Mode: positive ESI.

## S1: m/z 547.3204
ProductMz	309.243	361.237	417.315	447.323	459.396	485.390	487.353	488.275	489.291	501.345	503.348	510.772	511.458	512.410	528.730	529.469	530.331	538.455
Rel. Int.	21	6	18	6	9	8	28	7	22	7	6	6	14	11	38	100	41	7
Unassigned. Retention time: 9.7 min.

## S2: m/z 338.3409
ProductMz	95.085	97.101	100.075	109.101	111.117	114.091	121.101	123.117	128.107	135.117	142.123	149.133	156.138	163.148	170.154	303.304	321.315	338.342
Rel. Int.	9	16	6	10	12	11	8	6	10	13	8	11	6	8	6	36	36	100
assignment	-	C7H13+	-	C8H13+	C8H15+	C6H12NO+	C9H13+	C9H15+	C7H14NO+	C10H15+	C8H16NO+	C11H17+	C9H18NO+	C12H19+	C10H20NO+	C22H39+ (loss of H2O + NH3)	C22H41O+ (loss of NH3)	C22H44NO+ precursor
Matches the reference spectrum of FA 22:1 amide: C22H43NO, ion [M+H]+. Double-bond position and branching are not determined. Retention time: 14.1 min.

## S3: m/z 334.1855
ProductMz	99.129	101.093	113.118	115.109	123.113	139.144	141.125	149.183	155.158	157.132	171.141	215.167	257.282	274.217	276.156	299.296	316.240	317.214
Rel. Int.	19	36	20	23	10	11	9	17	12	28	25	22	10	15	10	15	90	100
No annotation. Retention time: 17.8 min.

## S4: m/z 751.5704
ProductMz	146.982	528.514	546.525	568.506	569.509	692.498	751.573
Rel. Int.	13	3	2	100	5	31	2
assignment	C2H5NaO4P+	-	-	-	-	C38H72NNaO6P+ (loss of C3H9N)	C41H81N2NaO6P+ precursor
Likely formula C41H81N2O6P ([M+Na]+, ion C41H81N2NaO6P+). Confidence 0.94. Retention time: 18.7 min.

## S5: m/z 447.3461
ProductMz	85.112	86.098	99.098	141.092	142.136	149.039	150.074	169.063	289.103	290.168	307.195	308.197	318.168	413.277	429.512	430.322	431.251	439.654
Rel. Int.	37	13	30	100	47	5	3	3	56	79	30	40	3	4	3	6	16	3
No confident match or formula. Retention time: 15.3 min.

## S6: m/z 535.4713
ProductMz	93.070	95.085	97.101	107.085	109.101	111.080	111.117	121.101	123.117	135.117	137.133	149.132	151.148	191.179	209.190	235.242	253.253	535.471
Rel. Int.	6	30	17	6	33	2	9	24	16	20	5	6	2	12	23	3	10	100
assignment	C7H9+	C7H11+	C7H13+	C8H11+	C8H13+	C7H11O+	C8H15+	C9H13+	C9H15+	C10H15+	C10H17+	C11H17+	C11H19+	C14H23+	C14H25O+	C17H31+	C17H33O+	C34H63O4+ precursor
Ion formula C34H63O4+; adduct and structure open. Confidence 0.95. Retention time: 18.1 min.

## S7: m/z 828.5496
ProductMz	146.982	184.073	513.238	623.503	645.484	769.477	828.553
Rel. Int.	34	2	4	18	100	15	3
assignment	C2H5NaO4P+	-	-	-	-	C43H71NaO8P+ (loss of C3H9N)	C46H80NNaO8P+ precursor
Likely formula C46H80NO8P ([M+Na]+, ion C46H80NNaO8P+). Likely class: Glycerophospholipids. Confidence 0.98. Retention time: 18.5 min.

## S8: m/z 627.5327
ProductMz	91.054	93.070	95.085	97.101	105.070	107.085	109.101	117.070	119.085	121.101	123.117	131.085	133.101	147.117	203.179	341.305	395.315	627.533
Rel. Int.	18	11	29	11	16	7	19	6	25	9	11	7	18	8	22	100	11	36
assignment	C7H7+	C7H9+	C7H11+	C7H13+	C8H9+	C8H11+	C8H13+	C9H9+	C9H11+	C9H13+	C9H15+	C10H11+	C10H13+	C11H15+	C15H23+	C21H41O3+	C24H43O4+	C41H71O4+ precursor
Likely formula C41H72O5 ([M+H-H2O]+, ion C41H71O4+). Confidence 0.95. Retention time: 21.2 min.

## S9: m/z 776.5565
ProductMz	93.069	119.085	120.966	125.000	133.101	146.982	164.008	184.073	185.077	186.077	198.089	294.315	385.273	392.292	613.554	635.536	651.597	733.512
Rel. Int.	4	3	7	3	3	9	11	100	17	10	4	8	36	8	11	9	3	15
assignment	-	-	-	-	-	-	-	C5H15NO4P+	-	-	C6H17NO4P+	C20H40N+	C25H37O3+	C20H43NO4P+	C41H73O3+	-	-	C43H74O7P+ (loss of C2H5N)
Ion formula C45H79NO7P+; adduct and structure open. Confidence 0.99. Retention time: 21.7 min.

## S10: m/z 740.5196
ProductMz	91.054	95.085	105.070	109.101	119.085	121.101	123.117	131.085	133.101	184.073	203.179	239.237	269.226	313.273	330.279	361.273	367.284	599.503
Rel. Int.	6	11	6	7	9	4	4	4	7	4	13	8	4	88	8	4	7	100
assignment	C7H7+	C7H11+	C8H9+	C8H13+	C9H11+	C9H13+	-	-	C10H13+	-	C15H23+	C16H31O+	C20H29+	C19H37O3+	C22H36NO+	-	C22H39O4+	C39H67O4+
PE 36:4, C41H74NO8P, [M+H]+; phosphatidylethanolamine by its class-specific fragments. Sum composition; the individual chains are not resolved. Retention time: 19.2 min.

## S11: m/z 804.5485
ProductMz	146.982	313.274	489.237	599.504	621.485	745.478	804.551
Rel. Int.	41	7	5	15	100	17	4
assignment	C2H5NaO4P+	C19H37O3+	C25H39NaO6P+	C39H67O4+	-	C41H71NaO8P+ (loss of C3H9N)	C44H80NNaO8P+ precursor
Likely formula C44H80NO8P ([M+Na]+, ion C44H80NNaO8P+). Likely class: Glycerophospholipids. Confidence 0.95. Retention time: 18.8 min.

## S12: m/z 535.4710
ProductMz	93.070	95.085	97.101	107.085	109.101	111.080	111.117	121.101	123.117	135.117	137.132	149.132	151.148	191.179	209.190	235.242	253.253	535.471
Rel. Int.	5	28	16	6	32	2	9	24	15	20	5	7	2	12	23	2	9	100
assignment	C7H9+	C7H11+	C7H13+	C8H11+	C8H13+	C7H11O+	C8H15+	C9H13+	C9H15+	C10H15+	C10H17+	C11H17+	C11H19+	C14H23+	C14H25O+	C17H31+	C17H33O+	C34H63O4+ precursor
Ion formula C34H63O4+; adduct and structure open. Confidence 0.95. Retention time: 13.8 min.

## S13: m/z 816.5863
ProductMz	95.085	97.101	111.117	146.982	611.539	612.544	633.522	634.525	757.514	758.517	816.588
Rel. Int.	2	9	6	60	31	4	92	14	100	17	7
assignment	-	C7H13+	C8H15+	C2H5NaO4P+	-	-	-	-	C43H75NaO7P+ (loss of C3H9N)	-	C46H84NNaO7P+ precursor
Likely formula C46H84NO7P ([M+Na]+, ion C46H84NNaO7P+). Likely class: Glycerophospholipids. Confidence 0.95. Retention time: 20.1 min.

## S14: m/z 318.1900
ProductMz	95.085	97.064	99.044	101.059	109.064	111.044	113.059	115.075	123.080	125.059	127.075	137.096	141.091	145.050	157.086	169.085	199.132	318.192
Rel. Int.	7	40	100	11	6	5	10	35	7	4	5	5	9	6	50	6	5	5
assignment	C7H11+	C6H9O+	C5H7O2+	C5H9O2+	C7H9O+	C6H7O2+	C6H9O2+	C6H11O2+	C8H11O+	C7H9O2+	C7H11O2+	C9H13O+	C8H13O2+	C6H9O4+	C8H13O3+	C9H13O3+	C11H19O3+	C15H28NO6+ precursor
Likely formula C15H24O6 ([M+NH4]+, ion C15H28NO6+). Confidence 0.93. Retention time: 17.6 min.

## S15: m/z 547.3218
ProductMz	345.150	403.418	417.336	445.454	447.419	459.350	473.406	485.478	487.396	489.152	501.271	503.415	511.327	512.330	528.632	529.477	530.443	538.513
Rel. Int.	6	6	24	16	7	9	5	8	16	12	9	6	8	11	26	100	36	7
No annotation. Retention time: 13.2 min.

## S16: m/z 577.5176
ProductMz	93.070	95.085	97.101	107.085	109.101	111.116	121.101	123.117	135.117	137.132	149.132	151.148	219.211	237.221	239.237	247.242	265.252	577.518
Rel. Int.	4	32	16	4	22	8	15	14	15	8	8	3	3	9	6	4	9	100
assignment	C7H9+	C7H11+	C7H13+	C8H11+	C8H13+	C8H15+	C9H13+	C9H15+	C10H15+	C10H17+	C11H17+	C11H19+	C16H27+	C16H29O+	C16H31O+	C18H31+	C18H33O+	C37H69O4+ precursor
Ion formula C37H69O4+; adduct and structure open. Confidence 1.00. Retention time: 16.8 min.

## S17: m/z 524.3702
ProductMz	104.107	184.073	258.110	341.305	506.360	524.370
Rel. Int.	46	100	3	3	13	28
assignment	C5H14NO+	C5H15NO4P+	-	-	C26H53NO6P+ (loss of H2O)	C26H55NO7P+ precursor
[M+H]+ of LPC 18:0, C26H54NO7P (rule-based lipid annotation). The spectrum gives chain length, not branching or attachment site. Retention time: 9.1 min.

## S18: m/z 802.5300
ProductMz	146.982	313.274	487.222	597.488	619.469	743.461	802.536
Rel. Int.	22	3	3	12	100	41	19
assignment	C2H5NaO4P+	-	-	C39H65O4+	-	C41H69NaO8P+ (loss of C3H9N)	C44H78NNaO8P+ precursor
Likely formula C44H78NO8P ([M+Na]+, ion C44H78NNaO8P+). Confidence 0.99. Retention time: 17.4 min.

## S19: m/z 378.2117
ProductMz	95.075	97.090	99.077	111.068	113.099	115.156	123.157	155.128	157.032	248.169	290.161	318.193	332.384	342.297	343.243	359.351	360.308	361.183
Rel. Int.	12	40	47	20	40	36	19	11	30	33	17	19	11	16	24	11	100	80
No confident match or formula. Retention time: 16.6 min.

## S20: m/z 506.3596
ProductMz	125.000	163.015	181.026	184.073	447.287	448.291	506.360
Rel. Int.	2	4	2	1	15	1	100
assignment	C2H6O4P+	C5H8O4P+	C5H10O5P+	C5H15NO4P+	C23H44O6P+ (loss of C3H9N)	-	C26H53NO6P+ precursor
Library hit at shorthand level: LPC O-18:2 | C26H52NO6P | [M+H]+. Double-bond position and branching are not determined. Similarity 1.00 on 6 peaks. Retention time: 9.2 min.

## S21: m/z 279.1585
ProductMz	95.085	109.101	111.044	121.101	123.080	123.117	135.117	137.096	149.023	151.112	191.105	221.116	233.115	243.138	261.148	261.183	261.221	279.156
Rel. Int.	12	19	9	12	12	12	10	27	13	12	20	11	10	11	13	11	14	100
assignment	C7H11+	C8H13+	C6H7O2+	C9H13+	C8H11O+	C9H15+	C10H15+	C9H13O+	C8H5O3+	C10H15O+	-	-	-	C16H19O2+ (loss of 2 H2O)	C16H21O3+ (loss of H2O)	-	-	C16H23O4+ precursor
Ion formula C16H23O4+; adduct and structure open. Confidence 1.00. Retention time: 12.0 min.

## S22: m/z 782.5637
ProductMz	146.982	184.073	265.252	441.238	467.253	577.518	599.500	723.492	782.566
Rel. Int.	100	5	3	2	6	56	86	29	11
assignment	C2H5NaO4P+	-	-	-	C23H41NaO6P+	-	-	C39H73NaO8P+ (loss of C3H9N)	C42H82NNaO8P+ precursor
Lipid PC 34:1 (C42H82NO8P, [M+Na]+); chains and positions are not fixed. Confidence 0.97. Retention time: 20.5 min.

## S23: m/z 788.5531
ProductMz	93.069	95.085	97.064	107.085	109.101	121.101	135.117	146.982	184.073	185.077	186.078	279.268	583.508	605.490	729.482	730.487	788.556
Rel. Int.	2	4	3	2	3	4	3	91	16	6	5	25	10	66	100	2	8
assignment	-	-	-	-	-	-	-	C2H5NaO4P+	-	-	-	C19H35O+	C39H67O3+	-	C41H71NaO7P+ (loss of C3H9N)	-	C44H80NNaO7P+ precursor
Lipid PC O-36:5 (C44H80NO7P, [M+Na]+); chains and positions are not fixed. Confidence 0.91. Retention time: 19.7 min.

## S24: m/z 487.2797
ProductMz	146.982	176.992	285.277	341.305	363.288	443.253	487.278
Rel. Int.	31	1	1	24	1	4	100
assignment	C2H5NaO4P+	-	-	C21H41O3+	-	-	C23H45NaO7P+ precursor
Likely formula C23H45O7P ([M+Na]+, ion C23H45NaO7P+). Confidence 0.90. Retention time: 9.2 min.
Chance of each structure for C23H45O7P [M+Na]+: CCCCCCCCCCCCCCCCCC(=O)OCC(O)COP1(=O)OCCO1 (in silico) 0.19 | other 0.81

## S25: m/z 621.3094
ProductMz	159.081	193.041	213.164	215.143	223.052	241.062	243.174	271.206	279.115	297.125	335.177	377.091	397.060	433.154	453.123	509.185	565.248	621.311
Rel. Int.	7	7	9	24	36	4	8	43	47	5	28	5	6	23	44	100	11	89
assignment	C11H11O+	-	C16H21+	C15H19O+	C11H12O3P+	-	C17H23O+	C19H27O+	C15H20O3P+	C15H22O4P+	C19H28O3P+	C15H23O7P2+	C17H19O7P2+	C19H31O7P2+	C21H27O7P2+	C25H35O7P2+	C29H43O7P2+ (loss of C4H8)	C33H51O7P2+ precursor
Likely formula C33H50O7P2 ([M+H]+, ion C33H51O7P2+). Confidence 0.96. Retention time: 12.2 min.
Chance of each structure for C33H50O7P2 [M+H]+: CC(C)(C)c1ccc(OP2OCC3(CO2)COP(=O)(Oc2ccc(C(C)(C)C)cc2C(C)(C)C)OC3)c(C(C)(C)C)c1 0.30 | CC(C)(C)c1ccc(OP2(=O)OCC3(CO2)COP(=O)(c2ccc(C(C)(C)C)cc2C(C)(C)C)OC3)c(C(C)(C)C)c1 (in silico) 0.04 | other 0.66

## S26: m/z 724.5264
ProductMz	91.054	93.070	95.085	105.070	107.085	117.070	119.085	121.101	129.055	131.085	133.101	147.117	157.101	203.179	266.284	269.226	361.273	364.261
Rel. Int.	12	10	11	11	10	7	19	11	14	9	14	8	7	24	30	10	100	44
assignment	C7H7+	C7H9+	C7H11+	C8H9+	C8H11+	C9H9+	C9H11+	C9H13+	C6H9O3+	C10H11+	C10H13+	C11H15+	C12H13+	C15H23+	C18H36N+	C20H29+	C23H37O3+	C18H39NO4P+
Ion formula C41H75NO7P+; adduct and structure open. Confidence 1.00. Retention time: 20.2 min.

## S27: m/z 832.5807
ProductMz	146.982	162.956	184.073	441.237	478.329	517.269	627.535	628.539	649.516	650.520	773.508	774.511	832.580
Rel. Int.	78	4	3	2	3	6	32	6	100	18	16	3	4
assignment	C2H5NaO4P+	-	-	-	-	C27H43NaO6P+	-	-	-	-	C43H75NaO8P+ (loss of C3H9N)	-	C46H84NNaO8P+ precursor
Likely formula C46H84NO8P ([M+Na]+, ion C46H84NNaO8P+). Confidence 0.93. Retention time: 20.2 min.

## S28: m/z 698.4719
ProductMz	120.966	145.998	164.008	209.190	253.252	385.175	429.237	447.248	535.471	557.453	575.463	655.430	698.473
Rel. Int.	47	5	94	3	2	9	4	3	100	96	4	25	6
assignment	-	C2H6NNaO3P+	C2H8NNaO4P+	-	-	C17H31NaO6P+	C20H39NaO6P+	-	-	C34H62NaO4+	-	C34H65NaO8P+ (loss of C2H5N)	C36H70NNaO8P+ precursor
Likely formula C36H70NO8P ([M+Na]+, ion C36H70NNaO8P+). Confidence 0.99. Retention time: 18.1 min.

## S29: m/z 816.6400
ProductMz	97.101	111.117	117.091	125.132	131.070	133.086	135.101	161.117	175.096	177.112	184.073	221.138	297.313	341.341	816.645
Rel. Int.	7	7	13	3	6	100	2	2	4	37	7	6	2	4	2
assignment	C7H13+	C8H15+	C6H13O2+	-	C6H11O3+	C6H13O3+	-	-	C8H15O4+	C8H17O4+	-	C10H21O5+	-	C22H45O2+	C42H90NO13+ precursor
Likely formula C42H86O13 ([M+NH4]+, ion C42H90NO13+). Likely class: Organooxygen compounds. Confidence 0.93. Retention time: 11.7 min.
Chance of each structure for C42H86O13 [M+NH4]+: CCCCCCCCCCCCCCCCCCOCCOCCOCCOCCOCCOCCOCCOCCOCCOCCOCCOCCO 0.49 | other 0.51

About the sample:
Organism: Homo sapiens
Instrument: LTQ Velos ETD
Run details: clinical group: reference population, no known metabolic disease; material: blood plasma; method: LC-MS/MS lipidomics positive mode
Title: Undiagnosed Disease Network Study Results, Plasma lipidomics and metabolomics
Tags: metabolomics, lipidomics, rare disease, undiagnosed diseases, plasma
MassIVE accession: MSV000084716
